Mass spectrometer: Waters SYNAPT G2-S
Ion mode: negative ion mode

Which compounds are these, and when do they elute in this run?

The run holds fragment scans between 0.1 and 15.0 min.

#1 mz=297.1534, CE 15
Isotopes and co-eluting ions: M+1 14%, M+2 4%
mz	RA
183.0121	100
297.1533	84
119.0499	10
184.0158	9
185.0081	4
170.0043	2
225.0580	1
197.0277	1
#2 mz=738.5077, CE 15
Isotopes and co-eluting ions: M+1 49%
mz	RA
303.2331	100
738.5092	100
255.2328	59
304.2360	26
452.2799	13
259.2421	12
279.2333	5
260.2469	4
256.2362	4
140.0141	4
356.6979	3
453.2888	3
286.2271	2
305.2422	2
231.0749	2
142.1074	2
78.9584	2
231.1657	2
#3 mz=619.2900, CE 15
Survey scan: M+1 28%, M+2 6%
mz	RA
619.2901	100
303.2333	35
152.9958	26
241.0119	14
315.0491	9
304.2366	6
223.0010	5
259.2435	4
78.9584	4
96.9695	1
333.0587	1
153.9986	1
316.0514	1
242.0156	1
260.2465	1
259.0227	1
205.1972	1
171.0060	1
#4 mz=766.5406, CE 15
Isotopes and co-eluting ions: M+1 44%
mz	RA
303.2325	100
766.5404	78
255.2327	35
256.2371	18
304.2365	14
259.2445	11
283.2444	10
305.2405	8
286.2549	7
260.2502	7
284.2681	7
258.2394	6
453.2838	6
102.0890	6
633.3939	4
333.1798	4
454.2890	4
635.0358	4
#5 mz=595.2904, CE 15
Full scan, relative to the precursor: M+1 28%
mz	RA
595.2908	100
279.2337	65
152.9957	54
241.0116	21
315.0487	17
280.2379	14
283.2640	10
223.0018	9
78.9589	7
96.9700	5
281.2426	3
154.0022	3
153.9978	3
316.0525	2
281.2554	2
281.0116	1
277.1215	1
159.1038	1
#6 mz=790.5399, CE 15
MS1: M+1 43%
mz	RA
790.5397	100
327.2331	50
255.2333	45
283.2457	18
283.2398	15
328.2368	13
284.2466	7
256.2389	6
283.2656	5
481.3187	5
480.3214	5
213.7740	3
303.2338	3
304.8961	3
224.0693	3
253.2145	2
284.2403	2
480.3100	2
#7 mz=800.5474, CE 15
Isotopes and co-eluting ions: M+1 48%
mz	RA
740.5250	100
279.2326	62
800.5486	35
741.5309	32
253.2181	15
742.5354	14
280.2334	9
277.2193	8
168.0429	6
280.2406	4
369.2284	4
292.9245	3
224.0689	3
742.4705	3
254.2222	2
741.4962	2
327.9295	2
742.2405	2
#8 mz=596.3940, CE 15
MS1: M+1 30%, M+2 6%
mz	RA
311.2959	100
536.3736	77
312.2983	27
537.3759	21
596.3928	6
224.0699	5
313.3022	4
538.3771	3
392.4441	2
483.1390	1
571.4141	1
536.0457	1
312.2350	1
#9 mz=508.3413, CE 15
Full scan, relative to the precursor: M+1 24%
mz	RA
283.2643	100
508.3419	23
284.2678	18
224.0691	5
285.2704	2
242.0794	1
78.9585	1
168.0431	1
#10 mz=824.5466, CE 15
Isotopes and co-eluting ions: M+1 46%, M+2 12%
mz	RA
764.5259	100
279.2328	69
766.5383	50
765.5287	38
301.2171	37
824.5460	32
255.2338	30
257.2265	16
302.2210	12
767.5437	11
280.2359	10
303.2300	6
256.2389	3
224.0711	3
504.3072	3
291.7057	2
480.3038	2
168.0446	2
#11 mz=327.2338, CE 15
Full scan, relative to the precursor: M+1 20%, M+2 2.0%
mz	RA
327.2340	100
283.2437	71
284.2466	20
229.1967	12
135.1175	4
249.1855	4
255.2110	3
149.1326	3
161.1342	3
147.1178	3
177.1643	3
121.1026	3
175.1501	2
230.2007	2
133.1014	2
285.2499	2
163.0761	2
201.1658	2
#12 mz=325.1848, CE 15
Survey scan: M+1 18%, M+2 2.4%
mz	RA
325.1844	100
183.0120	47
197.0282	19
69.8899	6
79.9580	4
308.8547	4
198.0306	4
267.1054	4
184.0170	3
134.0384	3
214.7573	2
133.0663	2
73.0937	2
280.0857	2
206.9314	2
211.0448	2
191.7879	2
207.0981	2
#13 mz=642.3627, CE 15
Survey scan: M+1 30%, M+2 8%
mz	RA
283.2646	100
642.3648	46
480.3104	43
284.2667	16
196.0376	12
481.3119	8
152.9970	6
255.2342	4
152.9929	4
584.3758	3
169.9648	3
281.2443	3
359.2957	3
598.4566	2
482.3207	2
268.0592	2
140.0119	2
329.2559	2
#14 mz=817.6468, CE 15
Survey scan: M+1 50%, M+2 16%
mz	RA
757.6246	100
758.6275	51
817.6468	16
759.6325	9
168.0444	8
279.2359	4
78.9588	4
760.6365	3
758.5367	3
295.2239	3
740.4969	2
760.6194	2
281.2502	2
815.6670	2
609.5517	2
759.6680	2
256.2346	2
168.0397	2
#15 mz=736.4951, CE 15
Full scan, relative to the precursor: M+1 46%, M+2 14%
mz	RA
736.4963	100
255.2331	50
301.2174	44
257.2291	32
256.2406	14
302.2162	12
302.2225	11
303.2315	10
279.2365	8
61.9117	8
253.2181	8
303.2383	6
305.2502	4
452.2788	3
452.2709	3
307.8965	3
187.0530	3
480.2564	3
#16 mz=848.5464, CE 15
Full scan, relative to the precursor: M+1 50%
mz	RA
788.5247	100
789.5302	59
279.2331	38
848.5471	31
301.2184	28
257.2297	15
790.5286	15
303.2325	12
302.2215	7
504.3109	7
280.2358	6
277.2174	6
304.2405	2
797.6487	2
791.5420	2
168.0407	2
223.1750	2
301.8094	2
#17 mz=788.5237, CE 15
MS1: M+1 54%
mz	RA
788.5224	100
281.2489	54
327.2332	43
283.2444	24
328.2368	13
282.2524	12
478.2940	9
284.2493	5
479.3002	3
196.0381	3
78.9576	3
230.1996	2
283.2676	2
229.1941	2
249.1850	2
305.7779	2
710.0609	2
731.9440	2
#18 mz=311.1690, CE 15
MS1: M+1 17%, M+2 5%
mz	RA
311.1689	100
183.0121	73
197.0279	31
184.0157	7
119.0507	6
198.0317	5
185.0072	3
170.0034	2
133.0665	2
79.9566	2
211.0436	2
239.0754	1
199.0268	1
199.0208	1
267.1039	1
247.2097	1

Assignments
1 (297.1534): C16H25O3S-; most likely C16H26O3S as [M-H]-. No structure assigned. Likely class: Benzene and substituted derivatives. RT 8.8 min.
Chance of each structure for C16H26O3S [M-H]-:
- 4-decan-3-ylbenzenesulfonic acid, CCCCCCCC(CC)c1ccc(S(=O)(=O)O)cc1, p=0.19
- 4-decan-2-ylbenzenesulfonic acid, CCCCCCCCC(C)c1ccc(S(=O)(=O)O)cc1, p=0.07
- 4-decylbenzenesulfonic acid, CCCCCCCCCCc1ccc(S(=O)(=O)O)cc1, p=0.05
- 4-decan-5-ylbenzenesulfonic acid, CCCCCC(CCCC)c1ccc(S(=O)(=O)O)cc1, p=0.04
- C10-LAS, CCCCCCC(CCC)c1ccc(S(=O)(=O)O)cc1, p=0.04
- something else, p=0.61
Peaks:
- 297.1533 = precursor
- 183.0121 = C8H7O3S-
- 119.0499 = C8H7O-
2 (738.5077): C41H73NO8P-; most likely C41H74NO8P as [M-H]-. No structure assigned. Likely class: Glycerophospholipids. RT 11.6 min.
Peaks:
- 738.5092 = precursor
- 452.2799 = C21H43NO7P-
- 303.2331 = C20H31O2-
- 279.2333 = C18H31O2-
- 255.2328 = C16H31O2-
3 (619.2900): Level 3: LPI 20:4 | C29H49O12P | [M-H]-. RT 8.9 min.
Peaks:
- 619.2901 = precursor
- 315.0491 = C9H16O10P-
- 303.2333 = C20H31O2-
- 259.2435 = C19H31-
- 241.0119 = C6H10O8P-
- 223.0010 = C6H8O7P-
- 152.9958 = C3H6O5P-
- 96.9695 = H2O4P-
- 78.9584 = O3P-
4 (766.5406): C43H77NO8P-; most likely C43H78NO8P as [M-H]-. No structure assigned. RT 11.2 min.
Chance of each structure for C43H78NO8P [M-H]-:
- CCCCCC=CCC=CCC=CCC=CCCCC(=O)OC(COC(=O)CCCCCCCCCCCCCCC)COP(=O)(O)OCCN(C)C, p=0.22
- CCC=CCC=CCC=CCC=CCCCCCCC(=O)OCC(COP(=O)(O)OCCN(C)C)OC(=O)CCCCCCCCCCCCCCC, p=0.14
- something else, p=0.64
Peaks:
- 766.5404 = precursor
- 303.2325 = C20H31O2-
- 286.2549 = C20H32N-
- 283.2444 = C21H31-
- 255.2327 = C16H31O2-
5 (595.2904): Lipid: LPI 18:2 (C27H49O12P, [M-H]-). Double-bond position and branching are not determined. RT 9.0 min.
Peaks:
- 595.2908 = precursor
- 315.0487 = C9H16O10P-
- 283.2640 = C18H35O2-
- 279.2337 = C18H31O2-
- 241.0116 = C6H10O8P-
- 223.0018 = C6H8O7P-
- 152.9957 = C3H6O5P-
- 96.9700 = H2O4P-
- 78.9589 = O3P-
6 (790.5399): C45H77NO8P-; most likely C45H78NO8P as [M-H]-. No structure assigned. Likely class: Glycerophospholipids. RT 11.2 min.
Chance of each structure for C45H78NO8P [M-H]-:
- PE-NMe2(22:6(4Z,7Z,10Z,13Z,16Z,19Z)/16:0), CCC=CCC=CCC=CCC=CCC=CCC=CCCC(=O)OCC(COP(=O)(O)OCCN(C)C)OC(=O)CCCCCCCCCCCCCCC, p=0.17
- PE-NMe2(16:0/22:6(4Z,7Z,10Z,13Z,16Z,19Z)), CCC=CCC=CCC=CCC=CCC=CCC=CCCC(=O)OC(COC(=O)CCCCCCCCCCCCCCC)COP(=O)(O)OCCN(C)C, p=0.13
- PE-NMe2(20:5(5Z,8Z,11Z,14Z,17Z)/18:1(9Z)), CCC=CCC=CCC=CCC=CCC=CCCCC(=O)OCC(COP(=O)(O)OCCN(C)C)OC(=O)CCCCCCCC=CCCCCCCCC, p=0.05
- PE-NMe2(18:1(9Z)/20:5(5Z,8Z,11Z,14Z,17Z)), CCC=CCC=CCC=CCC=CCC=CCCCC(=O)OC(COC(=O)CCCCCCCC=CCCCCCCCC)COP(=O)(O)OCCN(C)C, p=0.04
- something else, p=0.61
Peaks:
- 790.5397 = precursor
- 480.3100 = C23H47NO7P-
- 327.2331 = C22H31O2-
- 303.2338 = C20H31O2-
- 255.2333 = C16H31O2-
- 224.0693 = C7H15NO5P-
7 (800.5474): Level 3: PC 16:1_18:2 | C42H78NO8P | [M+HCOO]-. Double-bond positions are not determined. RT 10.9 min.
Peaks:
- 800.5486 = precursor
- 740.5250 = C41H75NO8P-
- 369.2284 = C20H33O6-
- 279.2326 = C18H31O2-
- 253.2181 = C16H29O2-
- 168.0429 = C4H11NO4P-
8 (596.3940): Fragments are those of a lysophosphatidylcholine. Mass fits LPC 20:0, C28H58NO7P, as [M+HCOO]-. Branching and the place of the chain on the backbone are not determined. RT 9.6 min.
Peaks:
- 596.3928 = precursor
- 536.3736 = C27H55NO7P-
- 311.2959 = C20H39O2-
- 224.0699 = C7H15NO5P-
9 (508.3413): C25H51NO7P-; most likely C25H52NO7P as [M-H]-. No structure assigned. Likely class: Glycerophospholipids. RT 9.2 min.
Chance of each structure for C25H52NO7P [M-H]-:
- CCCCCCCCCCCCCCCCCC(=O)OCC(O)COP(=O)(O)OCCN(C)C, p=0.47
- something else, p=0.53
Peaks:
- 508.3419 = precursor
- 283.2643 = C18H35O2-
- 224.0691 = C7H15NO5P-
10 (824.5466): phosphatidylcholine; PC 16:0_20:5; C44H78NO8P; [M+HCOO]-. RT 10.8 min.
Peaks:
- 824.5460 = precursor
- 766.5383 = C43H77NO8P-
- 764.5259 = C43H75NO8P-
- 301.2171 = C20H29O2-
- 279.2328 = C18H31O2-
- 257.2265 = C19H29-
- 255.2338 = C16H31O2-
11 (327.2338): Lipid FA 22:6 (C22H32O2, [M-H]-); chains and positions are not fixed. RT 9.3 min.
Peaks:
- 327.2340 = precursor
- 283.2437 = C21H31-
- 255.2110 = C19H27-
- 249.1855 = C16H25O2-
- 229.1967 = C17H25-
- 177.1643 = C13H21-
- 161.1342 = C12H17-
- 147.1178 = C11H15-
- 135.1175 = C10H15-
12 (325.1848): Composition C18H29O3S-; not identified further. Likely class: Benzene and substituted derivatives. RT 11.0 min.
Peaks:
- 325.1844 = precursor
- 267.1054 = C14H19O3S-
- 197.0282 = C9H9O3S-
- 183.0120 = C8H7O3S-
- 133.0663 = C9H9O-
13 (642.3627): C29H57NO12P-; most likely C29H58NO12P as [M-H]-. No structure assigned. RT 9.1 min.
Chance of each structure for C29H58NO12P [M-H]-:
- CCCCCCCCCCCCCCCCCC(=O)OCC(O)COP(=O)(O)OCCNCC1(O)OCC(O)C(O)C1O, p=0.35
- CCCCCCCCCCCCCCCCCC(=O)OC(CO)COP(=O)(O)OCCNCC1(O)OCC(O)C(O)C1O, p=0.15
- CCCCCCCCCCCCCCCCCC(=O)OC(COC1OC(CO)C(O)C(O)C1O)COP(=O)(O)OCCN (in silico), p=0.03
- something else, p=0.47
Peaks:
- 642.3648 = precursor
- 480.3104 = C23H47NO7P-
- 283.2646 = C18H35O2-
- 196.0376 = C5H11NO5P-
14 (817.6468): [M+HCOO]- of SM 39:1;O2, C44H89N2O6P (rule-based lipid annotation). Sum composition; the individual chains are not resolved. RT 10.0 min.
Peaks:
- 817.6468 = precursor
- 757.6246 = C43H86N2O6P-
15 (736.4951): Level 3: PE 16:0_20:5 | C41H72NO8P | [M-H]-. RT 11.0 min.
Peaks:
- 736.4963 = precursor
- 452.2788 = C21H43NO7P-
- 301.2174 = C20H29O2-
- 255.2331 = C16H31O2-
- 253.2181 = C16H29O2-
- 187.0530 = C8H12O3P-
16 (848.5464): Lipid: PC 18:2_20:5 (C46H78NO8P, [M+HCOO]-). RT 10.4 min.
Peaks:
- 848.5471 = precursor
- 789.5302 = C45H76NO8P-•
- 788.5247 = C45H75NO8P-
- 504.3109 = C25H47NO7P-
- 303.2325 = C20H31O2-
- 301.2184 = C20H29O2-
- 279.2331 = C18H31O2-
- 277.2174 = C18H29O2-
17 (788.5237): [M-H]- of PE 18:1_22:6, C45H76NO8P (rule-based lipid annotation). RT 11.3 min.
Peaks:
- 788.5224 = precursor
- 478.2940 = C23H45NO7P-
- 327.2332 = C22H31O2-
- 281.2489 = C18H33O2-
- 196.0381 = C5H11NO5P-
18 (311.1690): C17H27O3S-; most likely C17H28O3S as [M-H]-. No structure assigned. Likely class: Benzene and substituted derivatives. RT 9.4 min.
Chance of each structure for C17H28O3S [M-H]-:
- 4-undecan-3-ylbenzenesulfonic acid, CCCCCCCCC(CC)c1ccc(S(=O)(=O)O)cc1, p=0.13
- 4-undecan-6-ylbenzenesulfonic acid, CCCCCC(CCCCC)c1ccc(S(=O)(=O)O)cc1, p=0.11
- C11-LAS, CCCCCCC(CCCC)c1ccc(S(=O)(=O)O)cc1, p=0.07
- 4-undecan-2-ylbenzenesulfonic acid, CCCCCCCCCC(C)c1ccc(S(=O)(=O)O)cc1, p=0.07
- something else, p=0.62
Peaks:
- 311.1689 = precursor
- 197.0279 = C9H9O3S-
- 183.0121 = C8H7O3S-
- 119.0507 = C8H7O-
